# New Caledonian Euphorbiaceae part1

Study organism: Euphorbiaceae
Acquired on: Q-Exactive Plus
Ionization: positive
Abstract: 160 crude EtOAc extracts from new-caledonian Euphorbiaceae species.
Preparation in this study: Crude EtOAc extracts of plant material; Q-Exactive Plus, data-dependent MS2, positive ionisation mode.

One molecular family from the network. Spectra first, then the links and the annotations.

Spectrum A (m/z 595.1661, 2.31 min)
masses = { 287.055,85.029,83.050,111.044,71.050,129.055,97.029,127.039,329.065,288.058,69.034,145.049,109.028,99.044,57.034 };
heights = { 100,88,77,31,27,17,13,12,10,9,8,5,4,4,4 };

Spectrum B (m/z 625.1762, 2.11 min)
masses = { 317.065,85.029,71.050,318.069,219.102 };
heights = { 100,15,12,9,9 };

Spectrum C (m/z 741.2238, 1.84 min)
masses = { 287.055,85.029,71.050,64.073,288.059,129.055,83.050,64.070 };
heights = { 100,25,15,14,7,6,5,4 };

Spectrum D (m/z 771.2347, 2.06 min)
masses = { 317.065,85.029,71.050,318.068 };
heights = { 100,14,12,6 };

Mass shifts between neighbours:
D vs C: delta m/z 30.011, +CH2O
C vs A: delta m/z 146.058, +C6H10O4
D vs B: delta m/z 146.058, +C6H10O4

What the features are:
C: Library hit: Clitorin; C33H40O19; [M+H]+; CC1OC(OCC2OC(Oc3c(-c4ccc(O)cc4)oc4cc(O)cc(O)c4c3=O)C(OC3OC(C)C(O)C(O)C3O)C(O)C2O)C(O)C(O)C1O. The isomer Kaempferol-3-O-galactoside-6''-rhamnoside-3'''-rha (CC1OC(OC2C(O)C(C)OC(OCC3OC(Oc4c(-c5ccc(O)cc5)oc5cc(O)cc(O)c5c4=O)C(O)C(O)C3O)C2O)C(O)C(O)C1O) fits about as well.
D: C34H42O20, seen as [M+H]+. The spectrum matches Xanthorhamnin, COc1cc(O)c2c(=O)c(OC3OC(COC4OC(C)C(O)C(OC5OC(C)C(O)C(O)C5O)C4O)C(O)C(O)C3O)c(-c3ccc(O)c(O)c3)oc2c1 (MSI level 2). The isomer COc1c(O)cc2oc(-c3ccc(O)cc3)c(OC3OC(COC4OC(C)C(O)C(O)C4O)C(O)C(O)C3OC3OC(C)C(O)C(O)C3O)c(=O)c2c1O fits about as well.
A: [M+H]+ of C27H30O15. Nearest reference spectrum Kaempferol-3-O-glucosyl(1-2)rhamnoside, Oc1ccc(-c2oc3cc(O)cc(O)c3c(=O)c2OC2OC(C)C(O)C(O)C2OC2OC(CO)C(O)C(O)C2O)cc1; the fit is partial, so an isomer is as likely.
B: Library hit: isorhamnetin-3-O-rutinoside; C28H32O16; [M+H]+; COc1cc(-c2oc3cc(O)cc(O)c3c(=O)c2OC2OC(COC3OC(C)C(O)C(O)C3O)C(O)C(O)C2O)ccc1O. Stereochemistry is not determined.
